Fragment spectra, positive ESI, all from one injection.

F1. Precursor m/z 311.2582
95.086 <1.00> "C7H11+", 209.117 <0.76>, 81.071 <0.69> "C6H9+", 109.102 <0.68> "C8H13+", 121.101 <0.57> "C9H13+ loss of C10H22O3", 270.280 <0.57>, 237.111 <0.52>, 83.086 <0.50> "C6H11+", 135.117 <0.49> "C10H15+ loss of C9H20O3", 279.232 <0.42> "C18H31O2+ loss of CH4O"
123.117 <0.36> "C9H15+ loss of C10H20O3", 107.086 <0.34> "C8H11+", 149.133 <0.33> "C11H17+ loss of C8H18O3", 93.071 <0.31> "C7H9+", 137.133 <0.27> "C10H17+ loss of C9H18O3", 151.148 <0.24> "C11H19+ loss of C8H16O3", 177.164 <0.23> "C13H21+ loss of C6H14O3", 97.102 <0.22> "C7H13+", 111.117 <0.21> "C8H15+", 251.237 <0.20>
223.170 <0.18> "C14H23O2+ loss of C5H12O", 79.055 <0.18> "C6H7+"
Annotation: Ion formula C19H35O3+; adduct and structure open. Estimated probability 0.99. It comes off at 11.1 min.

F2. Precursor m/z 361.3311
89.060 <1.00>, 151.097 <0.35> "C6H15O4+", 133.086 <0.22>, 85.102 <0.14> "C6H13+", 97.101 <0.08> "C7H13+", 129.018 <0.07>, 91.055 <0.06> "C7H7+", 249.128 <0.05>, 315.158 <0.05>, 346.056 <0.05>
123.117 <0.04> "C9H15+", 83.086 <0.04> "C6H11+"
Annotation: Likely formula C21H44O4 ([M+H]+, ion C21H45O4+). Likely class: Organooxygen compounds. Estimated probability 0.98. It comes off at 11.6 min.
Possible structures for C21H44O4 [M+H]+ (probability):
- 2-[2-(2-pentadecoxyethoxy)ethoxy]ethanol, CCCCCCCCCCCCCCCOCCOCCOCCO, p=0.47
- not listed, p=0.53

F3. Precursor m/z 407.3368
89.060 <1.00>, 133.086 <0.40>, 284.267 <0.21>, 85.102 <0.15> "C6H13+", 407.340 <0.14> "precursor", 239.150 <0.09> "C10H23O6+ loss of C12H24", 283.264 <0.08>, 177.112 <0.07>, 95.086 <0.06>, 109.102 <0.05>
81.071 <0.05>, 97.102 <0.05> "C7H13+", 83.086 <0.04> "C6H11+"
Annotation: C22H46O6, [M+H]+: Laureth-5 or an isomer (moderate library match). CCCCCCCCCCCCOCCOCCOCCOCCOCCO Chain, branch and double-bond positions are not determined. (Organic oxygen compounds / Organooxygen compounds). It comes off at 11.4 min.

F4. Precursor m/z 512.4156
89.060 <1.00> "C4H9O2+", 133.086 <0.54> "C6H13O3+", 85.102 <0.16> "C6H13+", 177.112 <0.14> "C8H17O4+", 495.389 <0.11> "C26H55O8+ loss of NH3", 327.201 <0.07> "C14H31O8+ loss of C12H27N", 257.248 <0.06> "C16H33O2+", 117.091 <0.05> "C6H13O2+", 301.274 <0.04>
Annotation: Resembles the [M+NH4]+ spectrum of Polidocanol (CCCCCCCCCCCCOCCOCCOCCOCCOCCOCCOCCOCCOCCO, m/z 600.4681); the precursor differs by -C4H8O2. Ion C26H58NO8+, neutral C26H54O8. Treat the relationship as a lead only. It comes off at 11.5 min.

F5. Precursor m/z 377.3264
89.060 <1.00>, 133.086 <0.34>, 195.123 <0.16> "C8H19O5+ loss of C13H26", 85.102 <0.15> "C6H13+", 151.097 <0.05> "C6H15O4+", 107.071 <0.05> "C4H11O3+", 177.112 <0.05>
Annotation: Likely formula C21H44O5 ([M+H]+, ion C21H45O5+). Likely class: Organooxygen compounds. Estimated probability 0.98. It comes off at 11.1 min.
Possible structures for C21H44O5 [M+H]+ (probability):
- 2-[2-[2-(2-tridecoxyethoxy)ethoxy]ethoxy]ethanol, CCCCCCCCCCCCCOCCOCCOCCOCCO, p=0.43
- 2-[2-[2-[2-(11-methyldodecoxy)ethoxy]ethoxy]ethoxy]ethanol, CC(C)CCCCCCCCCCOCCOCCOCCOCCO, p=0.05
- not listed, p=0.52

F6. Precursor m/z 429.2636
429.263 <1.00> "precursor", 411.254 <0.61> "C26H35O4+ loss of H2O", 379.228 <0.28> "C25H31O3+ loss of CH6O2", 361.217 <0.15> "C25H29O2+ loss of CH8O3", 397.238 <0.12> "C25H33O4+ loss of CH4O", 393.242 <0.11>, 351.233 <0.11> "C24H31O2+ loss of C2H6O3", 333.222 <0.10> "C24H29O+ loss of C2H8O4", 133.101 <0.10> "C10H13+", 213.164 <0.10> "C16H21+"
269.154 <0.09> "C18H21O2+ loss of C8H16O3", 95.086 <0.08> "C7H11+", 171.117 <0.07> "C13H15+", 197.133 <0.07> "C15H17+", 301.178 <0.07>, 227.143 <0.07> "C16H19O+", 365.248 <0.07> "C25H33O2+ loss of CH2O2 + H2O", 223.149 <0.06> "C17H19+", 241.159 <0.06> "C17H21O+ loss of C9H16O4", 207.138 <0.06> "C13H19O2+"
211.148 <0.06> "C16H19+", 119.086 <0.06> "C9H11+"
Annotation: Ion formula C26H37O5+; adduct and structure open. Estimated probability 0.99. It comes off at 10.9 min.

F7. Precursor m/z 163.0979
122.072 <1.00> "C6H8N3+ loss of C2H3N", 163.098 <0.97> "precursor", 136.087 <0.43> "C7H10N3+ loss of HCN", 81.045 <0.36> "C4H5N2+ loss of C4H6N2", 123.079 <0.36> "C6H9N3+•", 82.053 <0.36>, 97.077 <0.17> "C5H9N2+ loss of C3H2N2", 95.061 <0.13> "C5H7N2+ loss of C3H4N2", 140.082 <0.13>, 121.077 <0.05> "C7H9N2+ loss of CH2N2"
110.072 <0.04> "C5H8N3+ loss of C3H3N"
Annotation: Ion formula C8H11N4+; adduct and structure open. Estimated probability 1.00. It comes off at 11.1 min.

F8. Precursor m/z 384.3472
338.342 <1.00> "C22H44NO+ loss of CH2O2", 321.315 <0.33> "C22H41O+ loss of CH5NO2", 97.102 <0.29> "C7H13+", 83.086 <0.28> "C6H11+", 303.305 <0.26> "C22H39+ loss of CH7NO3", 95.086 <0.23> "C7H11+", 81.071 <0.20> "C6H9+", 135.117 <0.17> "C10H15+", 111.117 <0.14> "C8H15+", 109.102 <0.14> "C8H13+"
121.101 <0.14> "C9H13+", 149.133 <0.13> "C11H17+", 114.092 <0.12> "C6H12NO+", 123.117 <0.09> "C9H15+", 100.076 <0.08> "C5H10NO+", 107.086 <0.08> "C8H11+", 97.065 <0.08> "C6H9O+", 111.081 <0.08> "C7H11O+", 93.070 <0.08> "C7H9+", 163.148 <0.07> "C12H19+"
125.096 <0.07> "C8H13O+", 85.102 <0.07> "C6H13+"
Annotation: Likely formula C23H45NO3 ([M+H]+, ion C23H46NO3+). Estimated probability 0.98. It comes off at 11.5 min.
Possible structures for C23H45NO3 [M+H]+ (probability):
- 23-amino-23-oxotricosanoic acid, NC(=O)CCCCCCCCCCCCCCCCCCCCCC(=O)O, p=0.14
- not listed, p=0.86

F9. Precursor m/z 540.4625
76.040 <1.00> "C2H6NO2+", 298.238 <0.85> "C17H32NO3+", 316.248 <0.23>, 109.102 <0.22> "C8H13+", 135.117 <0.19> "C10H15+", 149.133 <0.18> "C11H17+", 121.102 <0.17> "C9H13+", 95.086 <0.16> "C7H11+", 81.071 <0.16> "C6H9+", 205.195 <0.16> "C15H25+"
223.206 <0.14> "C15H27O+", 123.117 <0.14> "C9H15+", 83.086 <0.13> "C6H11+", 97.102 <0.13> "C7H13+", 107.086 <0.08> "C8H11+", 93.071 <0.08> "C7H9+", 252.233 <0.07> "C16H30NO+", 270.243 <0.06> "C16H32NO2+", 111.117 <0.06> "C8H15+", 97.066 <0.05> "C6H9O+"
312.254 <0.05> "C18H34NO3+", 79.055 <0.04> "C6H7+"
Annotation: Ion formula C32H62NO5+; adduct and structure open. Likely class: Carboxylic acids and derivatives. Estimated probability 1.00. It comes off at 11.4 min.

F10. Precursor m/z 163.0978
163.098 <1.00> "precursor", 122.072 <0.97> "C6H8N3+ loss of C2H3N", 136.087 <0.49> "C7H10N3+ loss of HCN", 81.045 <0.34> "C4H5N2+ loss of C4H6N2", 82.053 <0.34>, 123.079 <0.34> "C6H9N3+•", 97.077 <0.19> "C5H9N2+ loss of C3H2N2", 95.061 <0.15> "C5H7N2+ loss of C3H4N2", 140.082 <0.12>, 121.076 <0.07> "C7H9N2+ loss of CH2N2"
146.071 <0.04> "C8H8N3+ loss of NH3"
Annotation: Ion formula C8H11N4+; adduct and structure open. Estimated probability 1.00. It comes off at 11.5 min.

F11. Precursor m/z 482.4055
89.060 <1.00>, 133.086 <0.44>, 85.102 <0.16> "C6H13+", 465.379 <0.12> "C25H53O7+ loss of NH3", 177.112 <0.11>, 283.175 <0.09> "C12H27O7+ loss of C13H29N", 271.263 <0.04>
Annotation: Likely formula C25H52O7 ([M+NH4]+, ion C25H56NO7+). Likely class: Organooxygen compounds. Estimated probability 0.99. It comes off at 11.1 min.
Possible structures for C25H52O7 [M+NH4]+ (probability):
- CCCCCCCCCCCCCOCCOCCOCCOCCOCCOCCO, p=0.30
- CC(C)CCCCCCCCCCOCCOCCOCCOCCOCCOCCO, p=0.09
- not listed, p=0.61

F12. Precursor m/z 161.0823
161.082 <1.00> "precursor", 121.064 <0.88> "C6H7N3+•", 120.056 <0.71> "C6H6N3+ loss of C2H3N", 93.045 <0.19> "C5H5N2+ loss of C3H4N2", 134.072 <0.16> "C7H8N3+ loss of HCN", 138.067 <0.16>, 79.030 <0.13> "C4H3N2+ loss of C4H6N2"
Annotation: Ion formula C8H9N4+; adduct and structure open. Estimated probability 1.00. It comes off at 11.2 min.

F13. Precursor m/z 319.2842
89.060 <1.00>, 151.097 <0.29> "C6H15O4+ loss of C12H24", 133.086 <0.20>, 85.102 <0.16> "C6H13+", 107.071 <0.04> "C4H11O3+"
Annotation: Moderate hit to Triethylene Glycol Monododecyl Ether, CCCCCCCCCCCCOCCOCCOCCO; C18H38O4 as [M+H]+. The formula is firmer than the structure. Chain isomers are possible. It comes off at 11.2 min.

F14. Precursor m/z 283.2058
283.206 <1.00> "precursor", 265.196 <0.19> "C20H25+ loss of H2O", 95.086 <0.19> "C7H11+ loss of C13H16O", 109.102 <0.15> "C8H13+ loss of C12H14O", 242.248 <0.15>, 107.086 <0.12> "C8H11+ loss of C12H16O", 81.071 <0.10> "C6H9+", 203.143 <0.10> "C14H19O+ loss of C6H8", 135.117 <0.09> "C10H15+ loss of C10H12O", 121.102 <0.08> "C9H13+ loss of C11H14O"
227.143 <0.07> "C16H19O+ loss of C4H8", 189.128 <0.07> "C13H17O+ loss of C7H10", 161.096 <0.07> "C11H13O+ loss of C9H14", 213.129 <0.06> "C15H17O+ loss of C5H10", 83.086 <0.06> "C6H11+", 123.118 <0.06> "C9H15+ loss of C11H12O", 93.071 <0.05> "C7H9+ loss of C13H18O", 105.071 <0.05> "C8H9+ loss of C12H18O", 145.101 <0.05> "C11H13+ loss of C9H14O", 209.133 <0.05> "C16H17+ loss of C4H10O"
149.133 <0.04> "C11H17+ loss of C9H10O", 163.148 <0.04> "C12H19+ loss of C8H8O"
Annotation: Ion formula C20H27O+; adduct and structure open. Estimated probability 1.00. It comes off at 11.0 min.

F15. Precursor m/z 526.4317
89.060 <1.00>, 133.086 <0.69>, 327.202 <0.36> "C14H31O8+ loss of C13H29N", 76.040 <0.17>, 177.112 <0.15>, 298.238 <0.08>, 312.254 <0.06>, 85.102 <0.06> "C6H13+", 239.149 <0.05> "C10H23O6+", 121.101 <0.04> "C9H13+"
Annotation: Likely formula C27H56O8 ([M+NH4]+, ion C27H60NO8+). Likely class: Organooxygen compounds. Estimated probability 0.96. It comes off at 11.0 min.
Possible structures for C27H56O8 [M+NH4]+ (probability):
- CCCCCCCCCCCCCOCCOCCOCCOCCOCCOCCOCCO, p=0.19
- CCCCCCCCCCCC(C)OCCOCCOCCOCCOCCOCCOCCO (in silico), p=0.10
- not listed, p=0.71

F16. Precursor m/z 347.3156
89.060 <1.00>, 151.097 <0.36> "C6H15O4+ loss of C14H28", 133.086 <0.20>, 85.102 <0.15> "C6H13+", 107.071 <0.06> "C4H11O3+"
Annotation: Ion formula C20H43O4+; adduct and structure open. Likely class: Organooxygen compounds. Estimated probability 1.00. It comes off at 11.3 min.

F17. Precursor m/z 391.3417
89.060 <1.00>, 133.086 <0.35>, 195.123 <0.18> "C8H19O5+ loss of C14H28", 85.102 <0.16> "C6H13+", 149.023 <0.10>, 151.097 <0.06> "C6H15O4+", 177.112 <0.05>, 107.071 <0.05> "C4H11O3+", 391.342 <0.04> "precursor"
Annotation: Ion formula C22H47O5+; adduct and structure open. Likely class: Organooxygen compounds. Estimated probability 1.00. It comes off at 11.3 min.

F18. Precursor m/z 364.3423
89.060 <1.00>, 149.024 <1.00>, 151.097 <0.61> "C6H15O4+", 150.027 <0.55>, 133.086 <0.31>, 347.316 <0.16> "C20H43O4+ loss of NH3", 85.102 <0.14> "C6H13+", 99.118 <0.05> "C7H15+", 107.071 <0.04> "C4H11O3+"
Annotation: Likely formula C20H42O4 ([M+NH4]+, ion C20H46NO4+). Likely class: Organooxygen compounds. Estimated probability 0.93. It comes off at 11.4 min.
Possible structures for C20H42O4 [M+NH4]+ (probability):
- 2-[2-(2-tetradecoxyethoxy)ethoxy]ethanol, CCCCCCCCCCCCCCOCCOCCOCCO, p=0.30
- not listed, p=0.70

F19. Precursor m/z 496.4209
89.060 <1.00>, 133.086 <0.70>, 283.175 <0.53> "C12H27O7+", 177.113 <0.20>, 85.102 <0.06> "C6H13+", 195.124 <0.06> "C8H19O5+", 479.394 <0.05>, 264.270 <0.05> "C18H34N+"
Annotation: Likely formula C26H54O7 ([M+NH4]+, ion C26H58NO7+). Estimated probability 0.91. It comes off at 11.2 min.
Possible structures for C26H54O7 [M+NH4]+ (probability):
- 3,6,9,12,15,18-Hexaoxadotriacontan-1-ol, CCCCCCCCCCCCCCOCCOCCOCCOCCOCCOCCO, p=0.30
- CCCCCCCCCCCCC(C)OCCOCCOCCOCCOCCOCCO (in silico), p=0.07
- not listed, p=0.63

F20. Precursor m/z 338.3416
338.342 <1.00> "precursor", 97.102 <0.71> "C7H13+", 83.086 <0.62> "C6H11+", 95.086 <0.45> "C7H11+", 321.315 <0.43> "C22H41O+ loss of NH3", 81.071 <0.43> "C6H9+", 135.117 <0.43> "C10H15+", 303.305 <0.40> "C22H39+ loss of H2O + NH3", 109.102 <0.29> "C8H13+", 111.117 <0.28> "C8H15+"
121.102 <0.27> "C9H13+", 149.133 <0.23> "C11H17+ loss of C11H27NO", 114.092 <0.22> "C6H12NO+", 93.070 <0.20> "C7H9+", 100.076 <0.20> "C5H10NO+", 111.081 <0.19> "C7H11O+", 97.065 <0.18> "C6H9O+", 107.086 <0.18> "C8H11+", 123.117 <0.17> "C9H15+", 125.096 <0.15> "C8H13O+"
128.107 <0.15> "C7H14NO+", 85.102 <0.14> "C6H13+"
Annotation: Ion formula C22H44NO+; adduct and structure open. Likely class: Fatty Acyls. Estimated probability 1.00. It comes off at 11.5 min.

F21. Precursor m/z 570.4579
89.060 <1.00> "C4H9O2+", 133.086 <0.65> "C6H13O3+", 371.228 <0.20> "C16H35O9+ loss of C13H29N", 177.112 <0.18> "C8H17O4+", 87.045 <0.05> "C4H7O2+"
Annotation: Likely formula C29H60O9 ([M+NH4]+, ion C29H64NO9+). Likely class: Organooxygen compounds. Estimated probability 0.95. It comes off at 11.0 min.
Possible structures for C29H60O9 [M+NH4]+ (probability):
- CCCCCCCCCCCC(C)OCCOCCOCCOCCOCCOCCOCCOCCO, p=0.26
- CCCCCCCCCCCCCOCCOCCOCCOCCOCCOCCOCCOCCO, p=0.14
- CCCCCCCCCCC(CC)OCCOCCOCCOCCOCCOCCOCCOCCO (in silico), p=0.04
- CCCCCCC(CCCCCC)OCCOCCOCCOCCOCCOCCOCCOCCO (in silico), p=0.03
- not listed, p=0.53

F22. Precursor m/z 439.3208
353.248 <1.00> "C24H33O2+ loss of C5H10O", 439.324 <0.50> "precursor", 297.185 <0.20> "C20H25O2+ loss of C9H18O", 109.102 <0.11> "C8H13+", 89.060 <0.10>, 327.198 <0.07> "C21H27O3+ loss of C8H16", 95.087 <0.07> "C7H11+", 195.139 <0.06> "C12H19O2+", 125.097 <0.05> "C8H13O+", 213.129 <0.04> "C15H17O+"
149.133 <0.04> "C11H17+", 139.076 <0.04> "C8H11O2+"
Annotation: Ion formula C29H43O3+; adduct and structure open. Estimated probability 0.97. It comes off at 11.1 min.

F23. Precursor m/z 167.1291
125.083 <1.00> "C5H9N4+ loss of C3H6", 167.129 <0.17> "precursor", 150.103 <0.15> "C8H12N3+ loss of NH3", 109.076 <0.11> "C6H9N2+ loss of C2H6N2", 124.087 <0.06> "C6H10N3+ loss of C2H5N", 126.103 <0.05> "C6H12N3+ loss of C2H3N"
Annotation: Ion formula C8H15N4+; adduct and structure open. Estimated probability 1.00. It comes off at 11.6 min.

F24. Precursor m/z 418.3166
111.045 <1.00> "C6H7O2+", 161.081 <0.90> "C7H13O4+", 143.071 <0.69> "C7H11O3+", 129.055 <0.61> "C6H9O3+", 115.076 <0.54> "C6H11O2+", 83.050 <0.19> "C5H7O+", 101.060 <0.18> "C5H9O2+", 241.216 <0.12> "C15H29O2+ loss of C7H15NO4", 147.065 <0.12> "C6H11O4+", 97.065 <0.12> "C6H9O+"
191.180 <0.11> "C14H23+", 209.190 <0.10> "C14H25O+", 337.238 <0.05> "C20H33O4+ loss of C2H11NO2", 135.117 <0.05> "C10H15+", 121.102 <0.04> "C9H13+", 95.086 <0.04> "C7H11+"
Annotation: Likely formula C22H40O6 ([M+NH4]+, ion C22H44NO6+). Estimated probability 1.00. It comes off at 11.0 min.

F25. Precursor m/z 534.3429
237.112 <1.00> "C13H17O4+", 209.117 <0.90> "C12H17O3+", 517.316 <0.27> "C30H45O7+ loss of NH3", 293.175 <0.22> "C17H25O4+", 461.253 <0.21> "C26H37O7+ loss of C4H11N", 181.050 <0.07> "C9H9O4+", 153.055 <0.07> "C8H9O3+", 191.107 <0.05> "C12H15O2+"
Annotation: Likely formula C30H44O7 ([M+NH4]+, ion C30H48NO7+). Estimated probability 0.93. It comes off at 11.0 min.

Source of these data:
Source given for the study: environmental samples
MS platform: Q Exactive
Study design: Non-targeted LC-MS/MS of solid-phase (PPL) extracts of dissolved organic matter from seawater communities of the California Current Ecosystem, sampled in summer 2019. Runs are field samples with pooled QC and blank injections.
Preparation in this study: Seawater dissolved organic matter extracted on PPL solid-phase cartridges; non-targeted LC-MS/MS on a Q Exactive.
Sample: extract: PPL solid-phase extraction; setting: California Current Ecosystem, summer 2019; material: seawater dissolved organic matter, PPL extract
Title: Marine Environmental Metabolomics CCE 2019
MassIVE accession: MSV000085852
